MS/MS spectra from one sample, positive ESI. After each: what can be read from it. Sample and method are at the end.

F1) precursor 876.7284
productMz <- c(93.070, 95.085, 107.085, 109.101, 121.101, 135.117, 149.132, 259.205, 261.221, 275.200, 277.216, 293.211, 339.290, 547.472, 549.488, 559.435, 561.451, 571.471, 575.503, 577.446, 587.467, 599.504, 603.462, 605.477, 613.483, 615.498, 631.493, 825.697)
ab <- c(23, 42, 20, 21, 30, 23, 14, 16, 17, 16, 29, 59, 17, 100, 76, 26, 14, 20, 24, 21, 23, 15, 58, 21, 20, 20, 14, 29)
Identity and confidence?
Ion formula probably C53H98NO8+. RT = 9.7 min CE 35.
Assigned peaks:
631.493 = C39H67O6+
615.498 = C39H67O5+
605.477 = C37H65O6+
603.462 = C37H63O6+
599.504 = C39H67O4+
587.467 = C37H63O5+
577.446 = C35H61O6+
575.503 = C37H67O4+
571.471 = C37H63O4+
561.451 = C35H61O5+
559.435 = C35H59O5+
549.488 = C35H65O4+
547.472 = C35H63O4+
339.290 = C21H39O3+
293.211 = C18H29O3+
277.216 = C18H29O2+
275.200 = C18H27O2+
261.221 = C18H29O+
259.205 = C18H27O+
149.132 = C11H17+
109.101 = C8H13+
107.085 = C8H11+
95.085 = C7H11+
93.070 = C7H9+

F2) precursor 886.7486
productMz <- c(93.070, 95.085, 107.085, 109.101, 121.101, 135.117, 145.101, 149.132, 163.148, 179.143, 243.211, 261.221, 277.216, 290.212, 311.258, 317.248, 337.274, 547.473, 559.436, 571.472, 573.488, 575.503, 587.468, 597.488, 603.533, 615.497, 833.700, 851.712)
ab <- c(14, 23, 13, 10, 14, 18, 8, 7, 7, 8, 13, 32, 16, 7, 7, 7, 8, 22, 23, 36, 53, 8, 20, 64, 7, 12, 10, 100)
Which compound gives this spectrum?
C55H100NO7+; most likely C55H96O7 as [M+NH4]+. No structure assigned. Class: Glycerolipids. (p = 0.95). RT = 9.7 min CE 35.
Assigned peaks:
851.712 = C55H95O6+ loss of H2O + NH3
833.700 = C55H93O5+ loss of 2 H2O + NH3
615.497 = C39H67O5+
603.533 = C39H71O4+
597.488 = C39H65O4+
587.468 = C37H63O5+
575.503 = C37H67O4+
573.488 = C37H65O4+
571.472 = C37H63O4+
559.436 = C35H59O5+
547.473 = C35H63O4+
337.274 = C21H37O3+
317.248 = C21H33O2+
311.258 = C19H35O3+
290.212 = C18H28NO2+
277.216 = C18H29O2+
261.221 = C18H29O+
243.211 = C18H27+
179.143 = C12H19O+
163.148 = C12H19+
149.132 = C11H17+
145.101 = C11H13+
109.101 = C8H13+
107.085 = C8H11+
95.085 = C7H11+
93.070 = C7H9+

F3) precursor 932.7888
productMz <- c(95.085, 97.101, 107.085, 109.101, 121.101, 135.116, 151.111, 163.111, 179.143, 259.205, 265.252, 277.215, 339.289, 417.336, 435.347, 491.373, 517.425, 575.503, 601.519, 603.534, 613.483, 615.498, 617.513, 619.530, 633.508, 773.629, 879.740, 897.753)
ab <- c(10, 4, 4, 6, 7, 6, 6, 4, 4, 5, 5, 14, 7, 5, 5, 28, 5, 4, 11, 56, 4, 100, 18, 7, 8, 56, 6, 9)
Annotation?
Ion formula probably C57H106NO8+. RT = 9.7 min CE 35.
Assigned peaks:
897.753 = C57H101O7+ loss of H2O + NH3
879.740 = C57H99O6+ loss of 2 H2O + NH3
773.629 = C48H85O7+ loss of C9H21NO
633.508 = C39H69O6+
619.530 = C39H71O5+
617.513 = C39H69O5+
615.498 = C39H67O5+
603.534 = C39H71O4+
601.519 = C39H69O4+
575.503 = C37H67O4+
517.425 = C33H57O4+
491.373 = C30H51O5+
435.347 = C27H47O4+
417.336 = C27H45O3+
339.289 = C21H39O3+
277.215 = C18H29O2+
265.252 = C18H33O+
259.205 = C18H27O+
151.111 = C10H15O+
109.101 = C8H13+
107.085 = C8H11+
97.101 = C7H13+
95.085 = C7H11+

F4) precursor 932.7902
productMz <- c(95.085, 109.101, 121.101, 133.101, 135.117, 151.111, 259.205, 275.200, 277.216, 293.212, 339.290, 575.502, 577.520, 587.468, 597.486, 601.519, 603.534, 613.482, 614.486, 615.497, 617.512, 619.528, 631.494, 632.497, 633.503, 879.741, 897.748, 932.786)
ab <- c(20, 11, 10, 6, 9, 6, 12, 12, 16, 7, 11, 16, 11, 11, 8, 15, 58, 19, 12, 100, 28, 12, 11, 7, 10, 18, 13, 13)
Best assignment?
Ion formula probably C57H106NO8+. RT = 9.6 min CE 35.
Assigned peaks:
932.786 = precursor
879.741 = C57H99O6+ loss of 2 H2O + NH3
631.494 = C39H67O6+
619.528 = C39H71O5+
617.512 = C39H69O5+
615.497 = C39H67O5+
603.534 = C39H71O4+
601.519 = C39H69O4+
587.468 = C37H63O5+
577.520 = C37H69O4+
575.502 = C37H67O4+
339.290 = C21H39O3+
293.212 = C18H29O3+
277.216 = C18H29O2+
275.200 = C18H27O2+
259.205 = C18H27O+
151.111 = C10H15O+
109.101 = C8H13+
95.085 = C7H11+

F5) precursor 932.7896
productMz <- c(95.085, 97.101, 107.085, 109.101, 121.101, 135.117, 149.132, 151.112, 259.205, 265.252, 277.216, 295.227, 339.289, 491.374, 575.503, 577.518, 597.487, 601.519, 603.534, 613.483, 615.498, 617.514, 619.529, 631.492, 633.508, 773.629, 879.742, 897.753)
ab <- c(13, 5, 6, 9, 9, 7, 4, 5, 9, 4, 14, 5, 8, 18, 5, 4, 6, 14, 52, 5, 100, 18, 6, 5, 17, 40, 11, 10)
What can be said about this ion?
Ion formula probably C57H106NO8+. RT = 9.8 min CE 35.
Assigned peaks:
897.753 = C57H101O7+ loss of H2O + NH3
879.742 = C57H99O6+ loss of 2 H2O + NH3
773.629 = C48H85O7+ loss of C9H21NO
633.508 = C39H69O6+
631.492 = C39H67O6+
619.529 = C39H71O5+
617.514 = C39H69O5+
615.498 = C39H67O5+
603.534 = C39H71O4+
601.519 = C39H69O4+
577.518 = C37H69O4+
575.503 = C37H67O4+
491.374 = C30H51O5+
339.289 = C21H39O3+
295.227 = C18H31O3+
277.216 = C18H29O2+
265.252 = C18H33O+
259.205 = C18H27O+
151.112 = C10H15O+
149.132 = C11H17+
109.101 = C8H13+
107.085 = C8H11+
97.101 = C7H13+
95.085 = C7H11+

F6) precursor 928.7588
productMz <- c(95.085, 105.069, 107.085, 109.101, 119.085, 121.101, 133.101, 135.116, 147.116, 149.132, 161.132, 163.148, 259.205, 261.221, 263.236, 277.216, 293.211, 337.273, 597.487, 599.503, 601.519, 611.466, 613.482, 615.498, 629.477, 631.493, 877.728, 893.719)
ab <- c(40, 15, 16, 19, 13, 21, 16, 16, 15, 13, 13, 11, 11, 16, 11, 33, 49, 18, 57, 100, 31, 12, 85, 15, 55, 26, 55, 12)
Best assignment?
The ion is C55H103NNaO8+. This ion alone may not settle the call. (p = 0.93). RT = 9.6 min CE 35.
Assigned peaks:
629.477 = C37H66NaO6+
615.498 = C39H67O5+
611.466 = C37H64NaO5+
601.519 = C39H69O4+
599.503 = C39H67O4+
337.273 = C21H37O3+
293.211 = C18H29O3+
277.216 = C18H29O2+
263.236 = C18H31O+
261.221 = C18H29O+
259.205 = C18H27O+
163.148 = C12H19+
161.132 = C12H17+
149.132 = C11H17+
147.116 = C11H15+
119.085 = C9H11+
109.101 = C8H13+
107.085 = C8H11+
105.069 = C8H9+
95.085 = C7H11+

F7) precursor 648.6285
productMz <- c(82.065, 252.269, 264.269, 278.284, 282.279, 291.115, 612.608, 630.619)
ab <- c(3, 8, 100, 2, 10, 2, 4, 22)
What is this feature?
Head-group and chain ions give ceramide: Cer 18:1;O2/24:1, C42H81NO3, [M+H]+. RT = 9.8 min CE 35.
Assigned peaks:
630.619 = C42H80NO2+ loss of H2O
612.608 = C42H78NO+ loss of 2 H2O
282.279 = C18H36NO+
264.269 = C18H34N+
252.269 = C17H34N+

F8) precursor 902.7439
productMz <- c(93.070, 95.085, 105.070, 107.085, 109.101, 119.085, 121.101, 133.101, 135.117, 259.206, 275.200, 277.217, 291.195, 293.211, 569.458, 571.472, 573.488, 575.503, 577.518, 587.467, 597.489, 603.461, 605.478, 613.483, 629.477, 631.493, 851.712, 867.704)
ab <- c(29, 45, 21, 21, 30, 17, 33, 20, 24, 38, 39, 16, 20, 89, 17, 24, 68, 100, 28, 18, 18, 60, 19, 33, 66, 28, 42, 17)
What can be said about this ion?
C55H100NO8+; most likely C55H96O8 as [M+NH4]+. No structure assigned. Class: Glycerolipids. (p = 0.95). RT = 9.7 min CE 35.
Assigned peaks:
867.704 = C55H95O7+ loss of H2O + NH3
631.493 = C39H67O6+
629.477 = C39H65O6+
613.483 = C39H65O5+
605.478 = C37H65O6+
603.461 = C37H63O6+
597.489 = C39H65O4+
587.467 = C37H63O5+
577.518 = C37H69O4+
575.503 = C37H67O4+
573.488 = C37H65O4+
571.472 = C37H63O4+
293.211 = C18H29O3+
291.195 = C18H27O3+
277.217 = C18H29O2+
275.200 = C18H27O2+
259.206 = C18H27O+
119.085 = C9H11+
109.101 = C8H13+
107.085 = C8H11+
105.070 = C8H9+
95.085 = C7H11+
93.070 = C7H9+

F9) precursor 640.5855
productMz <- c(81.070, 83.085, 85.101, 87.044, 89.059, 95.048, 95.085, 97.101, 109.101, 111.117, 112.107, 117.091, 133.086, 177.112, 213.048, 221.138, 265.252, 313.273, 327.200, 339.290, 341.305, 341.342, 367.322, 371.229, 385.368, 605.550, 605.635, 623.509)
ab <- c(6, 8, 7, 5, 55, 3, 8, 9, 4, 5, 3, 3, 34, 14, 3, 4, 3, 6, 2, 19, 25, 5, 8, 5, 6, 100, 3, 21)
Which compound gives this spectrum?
The ion is C39H78NO5+. (p = 1.00). RT = 9.7 min CE 35.
Assigned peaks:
605.550 = C39H73O4+ loss of H2O + NH3
385.368 = C24H49O3+
367.322 = C23H43O3+
341.342 = C22H45O2+
341.305 = C21H41O3+
339.290 = C21H39O3+
313.273 = C19H37O3+
111.117 = C8H15+
109.101 = C8H13+
97.101 = C7H13+
95.085 = C7H11+
87.044 = C4H7O2+
85.101 = C6H13+
83.085 = C6H11+
81.070 = C6H9+

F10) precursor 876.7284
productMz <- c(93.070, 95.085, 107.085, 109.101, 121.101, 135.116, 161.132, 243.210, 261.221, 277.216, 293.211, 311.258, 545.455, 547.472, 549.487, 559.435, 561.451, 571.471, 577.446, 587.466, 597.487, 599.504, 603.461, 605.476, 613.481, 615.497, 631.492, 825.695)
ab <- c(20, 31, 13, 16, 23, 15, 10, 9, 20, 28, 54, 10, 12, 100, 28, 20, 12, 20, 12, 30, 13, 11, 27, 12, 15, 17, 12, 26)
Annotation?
Ion formula probably C53H98NO8+. RT = 9.6 min CE 35.
Assigned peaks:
631.492 = C39H67O6+
615.497 = C39H67O5+
605.476 = C37H65O6+
603.461 = C37H63O6+
599.504 = C39H67O4+
587.466 = C37H63O5+
577.446 = C35H61O6+
571.471 = C37H63O4+
561.451 = C35H61O5+
559.435 = C35H59O5+
549.487 = C35H65O4+
547.472 = C35H63O4+
545.455 = C35H61O4+
311.258 = C19H35O3+
293.211 = C18H29O3+
277.216 = C18H29O2+
261.221 = C18H29O+
243.210 = C18H27+
161.132 = C12H17+
109.101 = C8H13+
107.085 = C8H11+
95.085 = C7H11+
93.070 = C7H9+

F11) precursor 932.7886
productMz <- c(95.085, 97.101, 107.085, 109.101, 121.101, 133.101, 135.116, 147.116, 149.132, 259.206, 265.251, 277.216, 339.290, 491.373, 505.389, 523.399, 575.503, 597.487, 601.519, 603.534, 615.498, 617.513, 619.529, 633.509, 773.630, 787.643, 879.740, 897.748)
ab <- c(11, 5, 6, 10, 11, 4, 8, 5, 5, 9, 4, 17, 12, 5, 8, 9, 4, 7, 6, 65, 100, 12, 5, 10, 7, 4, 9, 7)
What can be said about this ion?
Ion formula probably C57H106NO8+. RT = 9.8 min CE 35.
Assigned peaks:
897.748 = C57H101O7+ loss of H2O + NH3
879.740 = C57H99O6+ loss of 2 H2O + NH3
787.643 = C49H87O7+ loss of C8H19NO
773.630 = C48H85O7+ loss of C9H21NO
633.509 = C39H69O6+
619.529 = C39H71O5+
617.513 = C39H69O5+
615.498 = C39H67O5+
603.534 = C39H71O4+
601.519 = C39H69O4+
523.399 = C31H55O6+
505.389 = C31H53O5+
491.373 = C30H51O5+
339.290 = C21H39O3+
277.216 = C18H29O2+
265.251 = C18H33O+
259.206 = C18H27O+
149.132 = C11H17+
147.116 = C11H15+
109.101 = C8H13+
107.085 = C8H11+
97.101 = C7H13+
95.085 = C7H11+

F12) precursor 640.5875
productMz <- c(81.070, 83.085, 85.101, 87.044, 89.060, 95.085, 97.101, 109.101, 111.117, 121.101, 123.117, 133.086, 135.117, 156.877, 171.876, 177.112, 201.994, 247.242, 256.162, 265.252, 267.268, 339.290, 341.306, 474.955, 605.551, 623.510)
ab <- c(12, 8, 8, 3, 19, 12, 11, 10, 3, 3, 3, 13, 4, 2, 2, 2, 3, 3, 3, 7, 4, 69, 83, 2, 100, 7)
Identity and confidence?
[M+NH4]+ of DG 18:0_18:1, C39H74O5 (rule-based lipid annotation). RT = 9.8 min CE 35.
Assigned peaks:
605.551 = C39H73O4+ loss of H2O + NH3
341.306 = C21H41O3+
339.290 = C21H39O3+
265.252 = C18H33O+
109.101 = C8H13+
97.101 = C7H13+
95.085 = C7H11+
85.101 = C6H13+
83.085 = C6H11+
81.070 = C6H9+

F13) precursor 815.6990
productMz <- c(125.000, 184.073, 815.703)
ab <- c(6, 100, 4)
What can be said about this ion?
C47H96N2O6P+; most likely C47H95N2O6P as [M+H]+. No structure assigned. Class: Sphingolipids. (p = 0.93). RT = 9.6 min CE 35.
Assigned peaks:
815.703 = precursor
184.073 = C5H15NO4P+
125.000 = C2H6O4P+

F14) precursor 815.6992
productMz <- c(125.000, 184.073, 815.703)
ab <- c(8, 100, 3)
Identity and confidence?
C47H96N2O6P+; most likely C47H95N2O6P as [M+H]+. No structure assigned. Class: Sphingolipids. (p = 0.94). RT = 9.7 min CE 35.
Assigned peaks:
815.703 = precursor
184.073 = C5H15NO4P+
125.000 = C2H6O4P+

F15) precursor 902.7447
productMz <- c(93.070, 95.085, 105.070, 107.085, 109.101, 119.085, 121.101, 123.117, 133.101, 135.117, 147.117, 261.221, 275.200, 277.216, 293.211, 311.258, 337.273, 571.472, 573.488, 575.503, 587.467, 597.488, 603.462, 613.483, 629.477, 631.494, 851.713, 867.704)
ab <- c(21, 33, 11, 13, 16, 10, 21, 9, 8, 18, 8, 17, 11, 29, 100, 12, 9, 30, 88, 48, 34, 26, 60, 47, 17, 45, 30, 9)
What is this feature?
C55H100NO8+; most likely C55H96O8 as [M+NH4]+. No structure assigned. Class: Glycerolipids. (p = 0.96). RT = 9.6 min CE 35.
Assigned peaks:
867.704 = C55H95O7+ loss of H2O + NH3
631.494 = C39H67O6+
629.477 = C39H65O6+
613.483 = C39H65O5+
603.462 = C37H63O6+
597.488 = C39H65O4+
587.467 = C37H63O5+
575.503 = C37H67O4+
573.488 = C37H65O4+
571.472 = C37H63O4+
337.273 = C21H37O3+
311.258 = C19H35O3+
293.211 = C18H29O3+
277.216 = C18H29O2+
275.200 = C18H27O2+
261.221 = C18H29O+
147.117 = C11H15+
123.117 = C9H15+
119.085 = C9H11+
109.101 = C8H13+
107.085 = C8H11+
105.070 = C8H9+
95.085 = C7H11+
93.070 = C7H9+

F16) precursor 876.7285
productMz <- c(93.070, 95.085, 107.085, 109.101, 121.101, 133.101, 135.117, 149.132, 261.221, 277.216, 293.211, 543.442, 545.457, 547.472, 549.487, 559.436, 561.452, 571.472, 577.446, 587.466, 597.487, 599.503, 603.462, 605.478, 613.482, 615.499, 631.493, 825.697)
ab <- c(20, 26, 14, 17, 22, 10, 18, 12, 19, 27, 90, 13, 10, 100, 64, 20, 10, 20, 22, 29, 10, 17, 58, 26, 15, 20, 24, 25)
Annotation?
Ion formula probably C53H98NO8+. RT = 9.6 min CE 35.
Assigned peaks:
631.493 = C39H67O6+
615.499 = C39H67O5+
605.478 = C37H65O6+
603.462 = C37H63O6+
599.503 = C39H67O4+
587.466 = C37H63O5+
577.446 = C35H61O6+
571.472 = C37H63O4+
561.452 = C35H61O5+
559.436 = C35H59O5+
549.487 = C35H65O4+
547.472 = C35H63O4+
545.457 = C35H61O4+
543.442 = C35H59O4+
293.211 = C18H29O3+
277.216 = C18H29O2+
261.221 = C18H29O+
149.132 = C11H17+
109.101 = C8H13+
107.085 = C8H11+
95.085 = C7H11+
93.070 = C7H9+

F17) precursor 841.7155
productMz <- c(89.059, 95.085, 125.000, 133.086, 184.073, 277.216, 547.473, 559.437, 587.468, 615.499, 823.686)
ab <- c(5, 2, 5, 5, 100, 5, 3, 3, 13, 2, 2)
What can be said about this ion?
[M+H]+ of SM 44:2;O2, C49H97N2O6P. (p = 0.95). RT = 9.6 min CE 35.
Assigned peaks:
277.216 = C18H29O2+
184.073 = C5H15NO4P+
125.000 = C2H6O4P+

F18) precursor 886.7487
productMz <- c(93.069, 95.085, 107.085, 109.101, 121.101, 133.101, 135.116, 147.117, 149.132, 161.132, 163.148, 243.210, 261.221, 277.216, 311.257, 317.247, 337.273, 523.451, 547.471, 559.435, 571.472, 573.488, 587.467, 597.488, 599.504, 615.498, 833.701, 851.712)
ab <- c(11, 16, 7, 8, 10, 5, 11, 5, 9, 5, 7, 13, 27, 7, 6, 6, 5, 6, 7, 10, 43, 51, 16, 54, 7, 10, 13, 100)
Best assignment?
C55H100NO7+; most likely C55H96O7 as [M+NH4]+. No structure assigned. Class: Glycerolipids. (p = 0.95). RT = 9.7 min CE 35.
Assigned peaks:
851.712 = C55H95O6+ loss of H2O + NH3
833.701 = C55H93O5+ loss of 2 H2O + NH3
615.498 = C39H67O5+
599.504 = C39H67O4+
597.488 = C39H65O4+
587.467 = C37H63O5+
573.488 = C37H65O4+
571.472 = C37H63O4+
559.435 = C35H59O5+
547.471 = C35H63O4+
523.451 = C36H59O2+
337.273 = C21H37O3+
317.247 = C21H33O2+
311.257 = C19H35O3+
277.216 = C18H29O2+
261.221 = C18H29O+
243.210 = C18H27+
163.148 = C12H19+
161.132 = C12H17+
149.132 = C11H17+
147.117 = C11H15+
109.101 = C8H13+
107.085 = C8H11+
95.085 = C7H11+
93.069 = C7H9+

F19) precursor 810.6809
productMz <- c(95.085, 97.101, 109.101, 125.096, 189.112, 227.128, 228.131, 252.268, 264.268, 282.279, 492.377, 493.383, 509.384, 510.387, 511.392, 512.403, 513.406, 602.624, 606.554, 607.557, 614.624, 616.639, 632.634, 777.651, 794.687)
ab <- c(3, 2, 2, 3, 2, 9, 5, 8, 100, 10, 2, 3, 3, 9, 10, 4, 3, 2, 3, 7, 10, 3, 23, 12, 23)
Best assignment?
Level 3: HexCer 18:1;O2/24:1 | C48H91NO8 | [M+H]+. Double-bond positions are not determined. RT = 9.8 min CE 35.
Assigned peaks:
632.634 = C42H82NO2+ loss of C6H10O6
614.624 = C42H80NO+ loss of C6H12O7
282.279 = C18H36NO+
264.268 = C18H34N+
252.268 = C17H34N+
227.128 = C12H19O4+

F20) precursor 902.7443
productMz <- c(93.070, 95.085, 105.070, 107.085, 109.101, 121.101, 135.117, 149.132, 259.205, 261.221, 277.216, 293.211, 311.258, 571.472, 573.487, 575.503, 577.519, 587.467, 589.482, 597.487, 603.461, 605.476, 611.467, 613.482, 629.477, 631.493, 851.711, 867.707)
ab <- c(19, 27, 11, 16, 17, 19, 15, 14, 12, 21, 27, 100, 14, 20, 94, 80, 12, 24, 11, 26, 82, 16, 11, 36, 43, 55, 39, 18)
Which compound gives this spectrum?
C55H100NO8+; most likely C55H96O8 as [M+NH4]+. No structure assigned. Class: Glycerolipids. (p = 0.96). RT = 9.7 min CE 35.
Assigned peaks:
867.707 = C55H95O7+ loss of H2O + NH3
631.493 = C39H67O6+
629.477 = C39H65O6+
613.482 = C39H65O5+
605.476 = C37H65O6+
603.461 = C37H63O6+
597.487 = C39H65O4+
589.482 = C37H65O5+
587.467 = C37H63O5+
577.519 = C37H69O4+
575.503 = C37H67O4+
573.487 = C37H65O4+
571.472 = C37H63O4+
311.258 = C19H35O3+
293.211 = C18H29O3+
277.216 = C18H29O2+
261.221 = C18H29O+
259.205 = C18H27O+
149.132 = C11H17+
109.101 = C8H13+
107.085 = C8H11+
105.070 = C8H9+
95.085 = C7H11+
93.070 = C7H9+

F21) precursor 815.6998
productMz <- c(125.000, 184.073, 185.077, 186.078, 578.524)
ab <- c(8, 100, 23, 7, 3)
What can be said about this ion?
SM 42:1;O2, C47H95N2O6P, [M+H]+; sphingomyelin by its class-specific fragments. Sum composition; the individual chains are not resolved. RT = 9.6 min CE 35.
Assigned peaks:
184.073 = C5H15NO4P+
125.000 = C2H6O4P+

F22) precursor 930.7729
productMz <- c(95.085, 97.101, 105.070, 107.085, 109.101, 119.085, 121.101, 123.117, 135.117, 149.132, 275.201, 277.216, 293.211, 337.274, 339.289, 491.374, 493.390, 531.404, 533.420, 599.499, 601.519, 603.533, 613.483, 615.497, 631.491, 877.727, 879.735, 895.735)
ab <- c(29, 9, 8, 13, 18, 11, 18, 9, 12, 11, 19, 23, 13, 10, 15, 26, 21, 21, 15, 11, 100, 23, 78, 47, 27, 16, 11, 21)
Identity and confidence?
The ion is C57H104NO8+. Class: Glycerolipids. (p = 0.95). RT = 9.7 min CE 35.
Assigned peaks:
895.735 = C57H99O7+ loss of H2O + NH3
877.727 = C57H97O6+ loss of 2 H2O + NH3
631.491 = C39H67O6+
615.497 = C39H67O5+
613.483 = C39H65O5+
603.533 = C39H71O4+
601.519 = C39H69O4+
533.420 = C33H57O5+
531.404 = C33H55O5+
491.374 = C30H51O5+
339.289 = C21H39O3+
337.274 = C21H37O3+
293.211 = C18H29O3+
277.216 = C18H29O2+
275.201 = C18H27O2+
149.132 = C11H17+
123.117 = C9H15+
119.085 = C9H11+
109.101 = C8H13+
107.085 = C8H11+
105.070 = C8H9+
97.101 = C7H13+
95.085 = C7H11+

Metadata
Organism: Homo sapiens
Instrument: Obitrap ID-X Tribrid
Time: 872 days post-mortem
Decomposition stage: Skeletonised
Material: tibial bone
Method: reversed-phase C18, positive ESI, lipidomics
Clinical group: deceased body donor
Study: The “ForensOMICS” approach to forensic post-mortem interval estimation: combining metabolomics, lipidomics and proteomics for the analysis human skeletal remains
